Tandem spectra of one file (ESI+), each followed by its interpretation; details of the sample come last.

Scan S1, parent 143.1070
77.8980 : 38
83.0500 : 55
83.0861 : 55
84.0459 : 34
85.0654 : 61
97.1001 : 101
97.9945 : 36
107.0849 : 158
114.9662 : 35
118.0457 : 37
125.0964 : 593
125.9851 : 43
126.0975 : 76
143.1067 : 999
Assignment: Composition C8H15O2+; not identified further. Estimated probability 1.00. Eluted at 1.3 min.
Structure candidates for C8H14O2 [M+H]+, most likely first: CCCC1CCCC(=O)O1 (10%); gamma-Octanolactone, CCCCC1CCC(=O)O1 (7%); 6,7-dimethyloxepan-2-one, CC1CCCC(=O)OC1C (6%); not listed (77%)
Peak assignments: m/z 83.0500 C5H7O+ (loss of C3H8O); m/z 83.0861 C6H11+ (loss of C2H4O2); m/z 85.0654 C5H9O+ (loss of C3H6O); m/z 97.1001 C7H13+ (loss of CH2O2); m/z 107.0849 C8H11+ (loss of 2 H2O); m/z 125.0964 C8H13O+ (loss of H2O); m/z 143.1067 C8H15O2+ (precursor)

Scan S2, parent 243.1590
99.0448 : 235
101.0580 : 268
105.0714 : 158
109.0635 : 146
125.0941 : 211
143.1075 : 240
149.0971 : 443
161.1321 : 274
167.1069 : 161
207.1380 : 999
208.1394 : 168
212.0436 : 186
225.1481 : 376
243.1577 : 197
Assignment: Composition C13H23O4+; not identified further. Estimated probability 0.90. Eluted at 2.5 min.
Peak assignments: m/z 99.0448 C5H7O2+; m/z 105.0714 C8H9+; m/z 109.0635 C7H9O+; m/z 143.1075 C8H15O2+; m/z 149.0971 C10H13O+ (loss of C3H10O3); m/z 161.1321 C12H17+ (loss of CH6O4); m/z 167.1069 C10H15O2+ (loss of C3H8O2); m/z 207.1380 C13H19O2+ (loss of 2 H2O); m/z 225.1481 C13H21O3+ (loss of H2O); m/z 243.1577 C13H23O4+ (precursor)

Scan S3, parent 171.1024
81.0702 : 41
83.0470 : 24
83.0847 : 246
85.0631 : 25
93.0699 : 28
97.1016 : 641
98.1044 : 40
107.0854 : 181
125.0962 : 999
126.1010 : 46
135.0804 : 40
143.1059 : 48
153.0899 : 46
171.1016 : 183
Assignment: Composition C9H15O3+; not identified further. Estimated probability 0.98. Eluted at 3.2 min.
Peak assignments: m/z 81.0702 C6H9+ (loss of C3H6O3); m/z 83.0847 C6H11+ (loss of C3H4O3); m/z 97.1016 C7H13+ (loss of C2H2O3); m/z 107.0854 C8H11+ (loss of CH2O2 + H2O); m/z 125.0962 C8H13O+ (loss of CH2O2); m/z 135.0804 C9H11O+ (loss of 2 H2O); m/z 143.1059 C8H15O2+ (loss of CO); m/z 153.0899 C9H13O2+ (loss of H2O); m/z 171.1016 C9H15O3+ (precursor)

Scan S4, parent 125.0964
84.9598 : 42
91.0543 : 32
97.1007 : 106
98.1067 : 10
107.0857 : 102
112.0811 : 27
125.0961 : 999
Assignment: Composition C8H13O+; not identified further. Estimated probability 1.00. Eluted at 3.2 min.
Peak assignments: m/z 91.0543 C7H7+ (loss of CH6O); m/z 97.1007 C7H13+ (loss of CO); m/z 107.0857 C8H11+ (loss of H2O); m/z 125.0961 C8H13O+ (precursor)

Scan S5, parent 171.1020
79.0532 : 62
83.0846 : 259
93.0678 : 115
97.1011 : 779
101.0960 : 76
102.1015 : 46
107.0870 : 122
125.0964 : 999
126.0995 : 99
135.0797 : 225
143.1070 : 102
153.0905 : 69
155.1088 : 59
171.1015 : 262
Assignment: Composition C9H15O3+; not identified further. Estimated probability 0.98. Eluted at 3.2 min.
Peak assignments: m/z 79.0532 C6H7+ (loss of C3H8O3); m/z 83.0846 C6H11+ (loss of C3H4O3); m/z 97.1011 C7H13+ (loss of C2H2O3); m/z 101.0960 C6H13O+ (loss of C3H2O2); m/z 107.0870 C8H11+ (loss of CH2O2 + H2O); m/z 125.0964 C8H13O+ (loss of CH2O2); m/z 135.0797 C9H11O+ (loss of 2 H2O); m/z 143.1070 C8H15O2+ (loss of CO); m/z 153.0905 C9H13O2+ (loss of H2O); m/z 171.1015 C9H15O3+ (precursor)

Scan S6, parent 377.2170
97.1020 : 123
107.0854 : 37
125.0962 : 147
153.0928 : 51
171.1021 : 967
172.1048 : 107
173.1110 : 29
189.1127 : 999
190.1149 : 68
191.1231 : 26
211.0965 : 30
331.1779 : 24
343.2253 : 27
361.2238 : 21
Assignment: Composition C18H33O8+; not identified further. Estimated probability 1.00. Eluted at 3.2 min.
Peak assignments: m/z 97.1020 C7H13+; m/z 125.0962 C8H13O+; m/z 171.1021 C9H15O3+; m/z 189.1127 C9H17O4+

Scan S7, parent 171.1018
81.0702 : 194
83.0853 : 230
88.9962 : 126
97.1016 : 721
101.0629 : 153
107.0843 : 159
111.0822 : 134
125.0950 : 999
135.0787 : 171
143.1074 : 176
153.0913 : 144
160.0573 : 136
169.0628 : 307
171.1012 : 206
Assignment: Composition C9H15O3+; not identified further. Estimated probability 1.00. Eluted at 3.2 min.
Structure candidates, most likely first: Azelaic acid, O=C(O)CCCCCCCC(=O)O as [M+H-H2O]+ (6%); 3-acetyl-5-propyloxolan-2-one, CCCC1CC(C(C)=O)C(=O)O1 as [M+H]+ (4%); not listed (90%)
Peak assignments: m/z 81.0702 C6H9+ (loss of C3H6O3); m/z 83.0853 C6H11+ (loss of C3H4O3); m/z 97.1016 C7H13+ (loss of C2H2O3); m/z 107.0843 C8H11+ (loss of CH2O2 + H2O); m/z 125.0950 C8H13O+ (loss of CH2O2); m/z 143.1074 C8H15O2+ (loss of CO); m/z 153.0913 C9H13O2+ (loss of H2O); m/z 171.1012 C9H15O3+ (precursor)

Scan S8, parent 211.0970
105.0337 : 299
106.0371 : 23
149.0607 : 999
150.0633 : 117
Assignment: Composition C11H15O4+; not identified further. Possibly formed in the source. Estimated probability 1.00. Eluted at 3.4 min.
Peak assignments: m/z 105.0337 C7H5O+; m/z 149.0607 C9H9O2+ (loss of C2H6O2)

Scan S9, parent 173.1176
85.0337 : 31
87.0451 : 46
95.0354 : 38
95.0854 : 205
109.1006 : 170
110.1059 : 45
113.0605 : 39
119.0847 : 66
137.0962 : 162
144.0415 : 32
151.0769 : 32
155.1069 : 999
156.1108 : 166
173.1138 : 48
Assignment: C9H17O3+; most likely C9H16O3 as [M+H]+. No structure assigned. Estimated probability 0.94. Eluted at 3.8 min.
Structure candidates for C9H16O3 [M+H]+, most likely first: 4-oxononanoic acid, CCCCCC(=O)CCC(=O)O (20%); 6-(2-hydroxybutyl)oxan-2-one, CCC(O)CC1CCCC(=O)O1 (6%); not listed (74%)
Peak assignments: m/z 87.0451 C4H7O2+ (loss of C5H10O); m/z 95.0854 C7H11+ (loss of C2H6O3); m/z 109.1006 C8H13+ (loss of CH2O2 + H2O); m/z 119.0847 C9H11+ (loss of 3 H2O); m/z 137.0962 C9H13O+ (loss of 2 H2O); m/z 155.1069 C9H15O2+ (loss of H2O)

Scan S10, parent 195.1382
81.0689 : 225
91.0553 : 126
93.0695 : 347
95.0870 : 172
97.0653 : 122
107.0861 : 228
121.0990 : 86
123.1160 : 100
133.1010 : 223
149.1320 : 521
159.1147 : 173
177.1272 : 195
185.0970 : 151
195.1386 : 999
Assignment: Composition C12H19O2+; not identified further. Estimated probability 1.00. Eluted at 4.2 min.
Peak assignments: m/z 81.0689 C6H9+; m/z 91.0553 C7H7+; m/z 93.0695 C7H9+; m/z 95.0870 C7H11+; m/z 97.0653 C6H9O+ (loss of C6H10O); m/z 107.0861 C8H11+ (loss of C4H8O2); m/z 123.1160 C9H15+ (loss of C3H4O2); m/z 133.1010 C10H13+ (loss of C2H6O2); m/z 149.1320 C11H17+ (loss of CH2O2); m/z 177.1272 C12H17O+ (loss of H2O); m/z 195.1386 C12H19O2+ (precursor)

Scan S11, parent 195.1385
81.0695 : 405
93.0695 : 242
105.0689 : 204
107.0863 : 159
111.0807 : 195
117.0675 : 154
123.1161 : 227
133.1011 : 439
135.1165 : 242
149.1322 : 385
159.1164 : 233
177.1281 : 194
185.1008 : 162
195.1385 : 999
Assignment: Composition C12H19O2+; not identified further. Estimated probability 1.00. Eluted at 4.3 min.
Peak assignments: m/z 81.0695 C6H9+; m/z 93.0695 C7H9+; m/z 105.0689 C8H9+ (loss of C4H10O2); m/z 107.0863 C8H11+ (loss of C4H8O2); m/z 111.0807 C7H11O+ (loss of C5H8O); m/z 123.1161 C9H15+ (loss of C3H4O2); m/z 133.1011 C10H13+ (loss of C2H6O2); m/z 135.1165 C10H15+ (loss of C2H4O2); m/z 149.1322 C11H17+ (loss of CH2O2); m/z 159.1164 C12H15+ (loss of 2 H2O); m/z 177.1281 C12H17O+ (loss of H2O); m/z 195.1385 C12H19O2+ (precursor)

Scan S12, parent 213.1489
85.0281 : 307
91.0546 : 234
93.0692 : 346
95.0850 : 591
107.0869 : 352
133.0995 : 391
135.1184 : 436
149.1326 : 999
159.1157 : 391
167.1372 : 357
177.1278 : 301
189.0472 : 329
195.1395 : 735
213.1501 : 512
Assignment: Composition C12H21O3+; not identified further. Estimated probability 0.98. Eluted at 4.3 min.
Peak assignments: m/z 85.0281 C4H5O2+; m/z 91.0546 C7H7+; m/z 93.0692 C7H9+; m/z 95.0850 C7H11+; m/z 107.0869 C8H11+; m/z 135.1184 C10H15+ (loss of C2H6O3); m/z 149.1326 C11H17+ (loss of CH2O2 + H2O); m/z 159.1157 C12H15+ (loss of 3 H2O); m/z 177.1278 C12H17O+ (loss of 2 H2O); m/z 195.1395 C12H19O2+ (loss of H2O); m/z 213.1501 C12H21O3+ (precursor)

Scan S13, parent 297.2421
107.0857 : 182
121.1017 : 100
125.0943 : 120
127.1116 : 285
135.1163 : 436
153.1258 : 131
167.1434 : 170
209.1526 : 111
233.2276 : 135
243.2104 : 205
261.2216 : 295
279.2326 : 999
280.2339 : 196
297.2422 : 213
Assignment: Composition C18H33O3+; not identified further. Estimated probability 1.00. Eluted at 5.0 min.
Peak assignments: m/z 107.0857 C8H11+; m/z 121.1017 C9H13+; m/z 127.1116 C8H15O+; m/z 135.1163 C10H15+; m/z 167.1434 C11H19O+; m/z 209.1526 C13H21O2+ (loss of C5H12O); m/z 233.2276 C17H29+ (loss of CH2O2 + H2O); m/z 243.2104 C18H27+ (loss of 3 H2O); m/z 261.2216 C18H29O+ (loss of 2 H2O); m/z 279.2326 C18H31O2+ (loss of H2O); m/z 297.2422 C18H33O3+ (precursor)

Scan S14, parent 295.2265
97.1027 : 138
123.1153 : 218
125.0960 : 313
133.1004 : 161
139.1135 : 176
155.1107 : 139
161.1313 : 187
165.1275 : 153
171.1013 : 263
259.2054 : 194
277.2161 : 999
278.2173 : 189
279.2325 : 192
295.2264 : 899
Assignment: Composition C18H31O3+; not identified further. Estimated probability 0.99. Eluted at 5.4 min.
Peak assignments: m/z 97.1027 C7H13+; m/z 125.0960 C8H13O+; m/z 133.1004 C10H13+; m/z 161.1313 C12H17+; m/z 165.1275 C11H17O+; m/z 171.1013 C9H15O3+; m/z 259.2054 C18H27O+ (loss of 2 H2O); m/z 277.2161 C18H29O2+ (loss of H2O); m/z 295.2264 C18H31O3+ (precursor)

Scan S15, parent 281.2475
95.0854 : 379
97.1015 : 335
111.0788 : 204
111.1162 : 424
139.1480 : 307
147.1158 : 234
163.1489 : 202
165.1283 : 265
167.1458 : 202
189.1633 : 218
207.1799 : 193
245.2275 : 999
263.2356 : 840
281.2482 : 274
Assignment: Composition C18H33O2+; not identified further. Estimated probability 1.00. Eluted at 6.2 min.
Peak assignments: m/z 95.0854 C7H11+; m/z 97.1015 C7H13+; m/z 111.1162 C8H15+; m/z 139.1480 C10H19+; m/z 147.1158 C11H15+; m/z 163.1489 C12H19+; m/z 165.1283 C11H17O+; m/z 245.2275 C18H29+ (loss of 2 H2O); m/z 263.2356 C18H31O+ (loss of H2O); m/z 281.2482 C18H33O2+ (precursor)

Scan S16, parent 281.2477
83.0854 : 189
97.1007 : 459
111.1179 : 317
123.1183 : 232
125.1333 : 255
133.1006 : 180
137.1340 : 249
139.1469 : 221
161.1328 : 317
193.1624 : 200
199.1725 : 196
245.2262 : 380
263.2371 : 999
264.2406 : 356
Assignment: Composition C18H33O2+; not identified further. Estimated probability 1.00. Eluted at 6.3 min.
Peak assignments: m/z 83.0854 C6H11+; m/z 97.1007 C7H13+; m/z 111.1179 C8H15+; m/z 123.1183 C9H15+; m/z 125.1333 C9H17+; m/z 133.1006 C10H13+; m/z 137.1340 C10H17+; m/z 139.1469 C10H19+; m/z 245.2262 C18H29+ (loss of 2 H2O); m/z 263.2371 C18H31O+ (loss of H2O)

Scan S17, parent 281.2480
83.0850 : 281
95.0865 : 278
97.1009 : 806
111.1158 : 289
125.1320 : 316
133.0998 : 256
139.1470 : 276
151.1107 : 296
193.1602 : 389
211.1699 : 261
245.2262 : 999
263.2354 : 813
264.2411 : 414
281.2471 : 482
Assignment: Composition C18H33O2+; not identified further. Class: Fatty Acyls. Estimated probability 1.00. Eluted at 6.3 min.
Peak assignments: m/z 83.0850 C6H11+; m/z 95.0865 C7H11+; m/z 97.1009 C7H13+; m/z 111.1158 C8H15+; m/z 125.1320 C9H17+; m/z 133.0998 C10H13+; m/z 139.1470 C10H19+; m/z 151.1107 C10H15O+; m/z 193.1602 C13H21O+ (loss of C5H12O); m/z 211.1699 C13H23O2+ (loss of C5H10); m/z 245.2262 C18H29+ (loss of 2 H2O); m/z 263.2354 C18H31O+ (loss of H2O); m/z 281.2471 C18H33O2+ (precursor)

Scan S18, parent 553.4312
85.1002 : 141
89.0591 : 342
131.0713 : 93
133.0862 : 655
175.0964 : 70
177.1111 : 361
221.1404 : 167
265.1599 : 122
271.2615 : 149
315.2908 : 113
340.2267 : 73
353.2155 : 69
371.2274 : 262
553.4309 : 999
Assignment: C29H61O9+; most likely C29H60O9 as [M+H]+. No structure assigned. Class: Organooxygen compounds. Estimated probability 0.93. Eluted at 6.7 min.
Structure candidates for C29H60O9 [M+H]+, most likely first: CCCCCCCCCCCCCOCCOCCOCCOCCOCCOCCOCCOCCO (36%); CC(C)CCCCCCCCCCOCCOCCOCCOCCOCCOCCOCCOCCO (5%); not listed (59%)
Peak assignments: m/z 85.1002 C6H13+; m/z 89.0591 C4H9O2+; m/z 131.0713 C6H11O3+; m/z 133.0862 C6H13O3+; m/z 175.0964 C8H15O4+; m/z 177.1111 C8H17O4+; m/z 221.1404 C10H21O5+; m/z 271.2615 C17H35O2+; m/z 315.2908 C19H39O3+; m/z 353.2155 C16H33O8+; m/z 371.2274 C16H35O9+; m/z 553.4309 C29H61O9+ (precursor)

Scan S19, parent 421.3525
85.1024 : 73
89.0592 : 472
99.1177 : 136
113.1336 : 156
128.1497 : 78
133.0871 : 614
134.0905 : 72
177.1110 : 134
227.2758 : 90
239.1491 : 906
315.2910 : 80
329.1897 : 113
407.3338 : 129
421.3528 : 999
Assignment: C23H49O6+; most likely C23H48O6 as [M+H]+. No structure assigned. Class: Organooxygen compounds. Estimated probability 0.94. Eluted at 6.7 min.
Structure candidates for C23H48O6 [M+H]+, most likely first: 2-[2-[2-[2-(2-tridecoxyethoxy)ethoxy]ethoxy]ethoxy]ethanol, CCCCCCCCCCCCCOCCOCCOCCOCCOCCO (30%); not listed (70%)
Peak assignments: m/z 85.1024 C6H13+; m/z 99.1177 C7H15+; m/z 113.1336 C8H17+; m/z 239.1491 C10H23O6+; m/z 315.2910 C19H39O3+; m/z 407.3338 C22H47O6+ (loss of CH2); m/z 421.3528 C23H49O6+ (precursor)

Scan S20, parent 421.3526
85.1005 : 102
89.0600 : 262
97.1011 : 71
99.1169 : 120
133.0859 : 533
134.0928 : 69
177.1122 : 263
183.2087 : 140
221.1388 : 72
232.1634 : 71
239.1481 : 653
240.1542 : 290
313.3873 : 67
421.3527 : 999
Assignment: C23H49O6+; most likely C23H48O6 as [M+H]+. No structure assigned. Estimated probability 0.91. Eluted at 6.8 min.
Structure candidates for C23H48O6 [M+H]+, most likely first: 2-[2-[2-[2-(2-tridecoxyethoxy)ethoxy]ethoxy]ethoxy]ethanol, CCCCCCCCCCCCCOCCOCCOCCOCCOCCO (46%); CC(C)CC(C)CC(C)CC(C)COCCOCCOCCOCCOCCO (4%); CC(C)CC(C)CCCC(C)CCOCCOCCOCCOCCOCCO (3%); not listed (47%)
Peak assignments: m/z 85.1005 C6H13+; m/z 97.1011 C7H13+; m/z 99.1169 C7H15+; m/z 239.1481 C10H23O6+; m/z 421.3527 C23H49O6+ (precursor)

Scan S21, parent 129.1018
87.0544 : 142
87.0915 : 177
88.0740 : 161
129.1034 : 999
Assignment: Composition C6H13N2O+; not identified further. Estimated probability 0.99. Eluted at 9.7 min.
Peak assignments: m/z 87.0544 C3H7N2O+ (loss of C3H6); m/z 87.0915 C4H11N2+ (loss of C2H2O); m/z 129.1034 C6H13N2O+ (precursor)

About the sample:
Organism: Homo sapiens
Mass spectrometer: maXis (Bruker Daltonics maXis series)
Preparation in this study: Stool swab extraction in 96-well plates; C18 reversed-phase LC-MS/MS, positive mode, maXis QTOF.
Sample metadata: material: human stool
Study: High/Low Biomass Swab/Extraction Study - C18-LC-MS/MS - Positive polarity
Keywords: HighBiomass, LowBiomass
Accession: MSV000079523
